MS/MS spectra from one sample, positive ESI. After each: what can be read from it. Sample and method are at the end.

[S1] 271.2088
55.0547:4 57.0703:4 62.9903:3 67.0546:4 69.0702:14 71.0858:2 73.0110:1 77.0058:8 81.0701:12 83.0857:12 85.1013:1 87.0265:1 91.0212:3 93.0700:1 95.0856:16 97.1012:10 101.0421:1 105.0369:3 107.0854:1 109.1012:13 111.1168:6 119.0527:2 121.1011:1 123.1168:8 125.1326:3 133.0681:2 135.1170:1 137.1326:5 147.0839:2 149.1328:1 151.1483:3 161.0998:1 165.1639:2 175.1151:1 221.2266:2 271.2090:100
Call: Composition C16H31OS+; not identified further. Confidence 0.95. Retention time: 4.5 min.
Annotated peaks: 55.0547 C4H7+; 57.0703 C4H9+; 62.9903 CH3OS+; 67.0546 C5H7+; 69.0702 C5H9+; 71.0858 C5H11+; 73.0110 C3H5S+; 77.0058 C2H5OS+; 81.0701 C6H9+; 83.0857 C6H11+; 85.1013 C6H13+; 87.0265 C4H7S+; 91.0212 C3H7OS+; 93.0700 C7H9+; 95.0856 C7H11+; 97.1012 C7H13+; 101.0421 C5H9S+; 105.0369 C4H9OS+; 107.0854 C8H11+; 109.1012 C8H13+; 111.1168 C8H15+; 119.0527 C5H11OS+; 121.1011 C9H13+; 123.1168 C9H15+; 125.1326 C9H17+; 133.0681 C6H13OS+; 135.1170 C10H15+; 137.1326 C10H17+; 147.0839 C7H15OS+; 149.1328 C11H17+; 151.1483 C11H19+; 161.0998 C8H17OS+; 165.1639 C12H21+; 175.1151 C9H19OS+ loss of C7H12; 221.2266 C16H29+ loss of H2OS; 271.2090 precursor

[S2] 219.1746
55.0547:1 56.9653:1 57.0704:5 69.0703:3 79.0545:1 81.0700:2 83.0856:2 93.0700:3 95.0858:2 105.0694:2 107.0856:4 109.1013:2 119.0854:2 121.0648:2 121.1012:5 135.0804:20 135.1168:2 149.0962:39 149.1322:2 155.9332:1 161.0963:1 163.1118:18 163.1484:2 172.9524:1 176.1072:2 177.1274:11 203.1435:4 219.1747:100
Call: Composition C15H23O+; not identified further. Confidence 1.00. Retention time: 4.7 min.
Annotated peaks: 57.0704 C4H9+; 69.0703 C5H9+; 81.0700 C6H9+; 83.0856 C6H11+; 93.0700 C7H9+; 95.0858 C7H11+; 105.0694 C8H9+; 107.0856 C8H11+; 109.1013 C8H13+; 119.0854 C9H11+; 121.0648 C8H9O+ loss of C7H14; 121.1012 C9H13+ loss of C6H10O; 135.0804 C9H11O+ loss of C6H12; 135.1168 C10H15+ loss of C5H8O; 149.0962 C10H13O+ loss of C5H10; 149.1322 C11H17+ loss of C4H6O; 163.1118 C11H15O+ loss of C4H8; 163.1484 C12H19+ loss of C3H4O; 177.1274 C12H17O+ loss of C3H6; 203.1435 C14H19O+ loss of CH4; 219.1747 precursor

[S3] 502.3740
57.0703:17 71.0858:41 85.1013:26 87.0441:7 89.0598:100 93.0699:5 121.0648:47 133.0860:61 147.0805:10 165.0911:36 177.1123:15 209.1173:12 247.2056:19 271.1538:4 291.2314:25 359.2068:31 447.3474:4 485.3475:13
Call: Composition C27H52NO7+; not identified further. Confidence 1.00. Retention time: 4.8 min.
Annotated peaks: 57.0703 C4H9+; 71.0858 C5H11+; 85.1013 C6H13+; 87.0441 C4H7O2+; 93.0699 C7H9+; 121.0648 C8H9O+; 147.0805 C10H11O+; 165.0911 C10H13O2+; 209.1173 C12H17O3+; 247.2056 C17H27O+; 271.1538 C14H23O5+; 359.2068 C18H31O7+; 485.3475 C27H49O7+ loss of NH3

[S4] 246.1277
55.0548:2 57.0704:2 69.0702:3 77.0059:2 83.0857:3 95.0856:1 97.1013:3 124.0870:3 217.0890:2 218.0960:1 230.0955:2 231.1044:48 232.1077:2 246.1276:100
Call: Composition C18H16N+; not identified further. Confidence 1.00. Retention time: 4.8 min.
Annotated peaks: 57.0704 C4H9+; 69.0702 C5H9+; 231.1044 C17H13N+•; 246.1276 precursor

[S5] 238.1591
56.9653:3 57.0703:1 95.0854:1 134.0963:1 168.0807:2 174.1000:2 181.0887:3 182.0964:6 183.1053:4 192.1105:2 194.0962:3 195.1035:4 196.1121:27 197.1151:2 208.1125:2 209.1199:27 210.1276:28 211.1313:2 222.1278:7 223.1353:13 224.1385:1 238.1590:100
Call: Composition C17H20N+; not identified further. Class: Indoles and derivatives. Confidence 1.00. Retention time: 4.9 min.
Annotated peaks: 168.0807 C12H10N+ loss of C5H10; 181.0887 C13H11N+•; 182.0964 C13H12N+ loss of C4H8; 183.1053 C13H13N+•; 194.0962 C14H12N+ loss of C3H8; 195.1035 C14H13N+•; 196.1121 C14H14N+ loss of C3H6; 208.1125 C15H14N+ loss of C2H6; 209.1199 C15H15N+•; 210.1276 C15H16N+ loss of C2H4; 222.1278 C16H16N+ loss of CH4; 223.1353 C16H17N+•; 238.1590 precursor

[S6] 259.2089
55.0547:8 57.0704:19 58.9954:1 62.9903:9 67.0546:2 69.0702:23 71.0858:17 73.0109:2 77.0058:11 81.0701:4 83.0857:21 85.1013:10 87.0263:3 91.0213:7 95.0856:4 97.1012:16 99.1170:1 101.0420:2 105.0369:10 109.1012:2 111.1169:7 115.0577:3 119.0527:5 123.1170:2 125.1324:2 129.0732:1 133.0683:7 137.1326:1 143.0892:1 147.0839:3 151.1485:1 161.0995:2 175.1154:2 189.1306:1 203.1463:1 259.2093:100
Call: Ion formula probably C15H31OS+. Confidence 0.59. Retention time: 4.4 min.
Annotated peaks: 55.0547 C4H7+; 57.0704 C4H9+; 58.9954 C2H3S+; 62.9903 CH3OS+; 67.0546 C5H7+; 69.0702 C5H9+; 71.0858 C5H11+; 73.0109 C3H5S+; 77.0058 C2H5OS+; 81.0701 C6H9+; 83.0857 C6H11+; 85.1013 C6H13+; 87.0263 C4H7S+; 91.0213 C3H7OS+; 95.0856 C7H11+; 97.1012 C7H13+; 101.0420 C5H9S+; 105.0369 C4H9OS+; 109.1012 C8H13+; 111.1169 C8H15+; 115.0577 C6H11S+; 119.0527 C5H11OS+; 123.1170 C9H15+; 125.1324 C9H17+; 129.0732 C7H13S+; 133.0683 C6H13OS+; 137.1326 C10H17+; 147.0839 C7H15OS+; 161.0995 C8H17OS+ loss of C7H14; 175.1154 C9H19OS+ loss of C6H12; 189.1306 C10H21OS+ loss of C5H10; 203.1463 C11H23OS+ loss of C4H8; 259.2093 precursor

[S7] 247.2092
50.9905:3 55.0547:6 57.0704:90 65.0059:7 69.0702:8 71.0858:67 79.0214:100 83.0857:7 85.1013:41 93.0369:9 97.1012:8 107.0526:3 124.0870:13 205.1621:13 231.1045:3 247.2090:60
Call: C14H31OS+; most likely C14H30OS as [M+H]+. No structure assigned. Confidence 0.97. Retention time: 4.6 min.
Possible structures for C14H30OS [M+H]+ (probability): 1-ethylsulfinyldodecane, CCCCCCCCCCCCS(=O)CC 0.47; other 0.53
Annotated peaks: 55.0547 C4H7+; 57.0704 C4H9+; 65.0059 CH5OS+; 69.0702 C5H9+; 71.0858 C5H11+; 79.0214 C2H7OS+; 83.0857 C6H11+; 85.1013 C6H13+; 93.0369 C3H9OS+; 97.1012 C7H13+; 205.1621 C11H25OS+ loss of C3H6; 247.2090 precursor

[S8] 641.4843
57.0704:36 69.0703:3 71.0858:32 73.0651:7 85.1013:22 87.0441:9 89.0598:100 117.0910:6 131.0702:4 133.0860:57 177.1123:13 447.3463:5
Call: C33H69O11+; most likely C33H68O11 as [M+H]+. No structure assigned. Class: Organooxygen compounds. Confidence 0.99. Retention time: 4.9 min.
Possible structures for C33H68O11 [M+H]+ (probability): C13-Alcohol-10-ethoxylate, CCCCCCCCCCCCCOCCOCCOCCOCCOCCOCCOCCOCCOCCOCCO 0.30; CC(C)CCCCCCCCCCOCCOCCOCCOCCOCCOCCOCCOCCOCCOCCO 0.07; other 0.63
Annotated peaks: 57.0704 C4H9+; 71.0858 C5H11+; 73.0651 C4H9O+; 85.1013 C6H13+; 87.0441 C4H7O2+; 89.0598 C4H9O2+; 117.0910 C6H13O2+; 133.0860 C6H13O3+; 177.1123 C8H17O4+

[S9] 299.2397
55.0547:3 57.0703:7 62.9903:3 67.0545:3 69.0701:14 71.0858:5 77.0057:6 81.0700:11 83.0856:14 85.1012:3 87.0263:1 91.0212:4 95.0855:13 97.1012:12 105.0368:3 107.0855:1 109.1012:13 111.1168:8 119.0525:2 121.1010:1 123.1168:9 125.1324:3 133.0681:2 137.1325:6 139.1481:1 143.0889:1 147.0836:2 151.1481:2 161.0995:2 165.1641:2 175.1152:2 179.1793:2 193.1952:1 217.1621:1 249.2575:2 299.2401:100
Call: The ion is best explained as C18H35OS+. Retention time: 4.9 min.
Annotated peaks: 55.0547 C4H7+; 57.0703 C4H9+; 62.9903 CH3OS+; 67.0545 C5H7+; 69.0701 C5H9+; 71.0858 C5H11+; 77.0057 C2H5OS+; 81.0700 C6H9+; 83.0856 C6H11+; 85.1012 C6H13+; 87.0263 C4H7S+; 91.0212 C3H7OS+; 95.0855 C7H11+; 97.1012 C7H13+; 105.0368 C4H9OS+; 107.0855 C8H11+; 109.1012 C8H13+; 111.1168 C8H15+; 119.0525 C5H11OS+; 121.1010 C9H13+; 123.1168 C9H15+; 125.1324 C9H17+; 133.0681 C6H13OS+; 137.1325 C10H17+; 139.1481 C10H19+; 143.0889 C8H15S+; 147.0836 C7H15OS+; 151.1481 C11H19+; 161.0995 C8H17OS+; 165.1641 C12H21+; 175.1152 C9H19OS+; 179.1793 C13H23+; 193.1952 C14H25+; 217.1621 C12H25OS+ loss of C6H10; 249.2575 C18H33+ loss of H2OS; 299.2401 precursor

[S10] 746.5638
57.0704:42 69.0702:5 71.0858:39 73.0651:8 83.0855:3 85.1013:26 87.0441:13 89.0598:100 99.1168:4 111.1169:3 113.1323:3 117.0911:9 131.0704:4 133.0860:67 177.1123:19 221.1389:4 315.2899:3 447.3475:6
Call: C37H80NO13+; most likely C37H76O13 as [M+NH4]+. No structure assigned. Confidence 0.98. Retention time: 4.8 min.
Possible structures for C37H76O13 [M+NH4]+ (probability): CCCCCCCCCCCCCOCCOCCOCCOCCOCCOCCOCCOCCOCCOCCOCCOCCO 0.30; CC(C)CCCCCCCCCCOCCOCCOCCOCCOCCOCCOCCOCCOCCOCCOCCOCCO 0.06; other 0.64
Annotated peaks: 57.0704 C4H9+; 69.0702 C5H9+; 71.0858 C5H11+; 73.0651 C4H9O+; 85.1013 C6H13+; 87.0441 C4H7O2+; 89.0598 C4H9O2+; 99.1168 C7H15+; 117.0911 C6H13O2+; 131.0704 C6H11O3+; 133.0860 C6H13O3+; 177.1123 C8H17O4+

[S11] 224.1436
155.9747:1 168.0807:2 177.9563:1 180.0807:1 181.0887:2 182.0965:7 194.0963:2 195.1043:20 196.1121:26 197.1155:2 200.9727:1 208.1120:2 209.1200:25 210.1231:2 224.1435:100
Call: C16H18N+; most likely C16H17N as [M+H]+. No structure assigned. Confidence 0.93. Retention time: 4.7 min.
Annotated peaks: 168.0807 C12H10N+ loss of C4H8; 182.0965 C13H12N+ loss of C3H6; 194.0963 C14H12N+ loss of C2H6; 195.1043 C14H13N+•; 196.1121 C14H14N+ loss of C2H4; 208.1120 C15H14N+ loss of CH4; 209.1200 C15H15N+•; 224.1435 precursor

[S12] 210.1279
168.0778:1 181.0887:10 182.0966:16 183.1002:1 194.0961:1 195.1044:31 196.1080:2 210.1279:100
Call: C15H16N+; most likely C15H15N as [M+H]+. No structure assigned. Confidence 0.99. Retention time: 4.5 min.
Annotated peaks: 181.0887 C13H11N+•; 182.0966 C13H12N+ loss of C2H4; 194.0961 C14H12N+ loss of CH4; 195.1044 C14H13N+•; 210.1279 precursor

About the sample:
Source given for the study: environmental samples
Mass spectrometer: Q Exactive
Preparation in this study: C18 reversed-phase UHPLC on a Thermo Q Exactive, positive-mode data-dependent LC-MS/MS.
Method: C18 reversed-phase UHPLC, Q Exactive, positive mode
Data set: EMP 500 Metabolomics
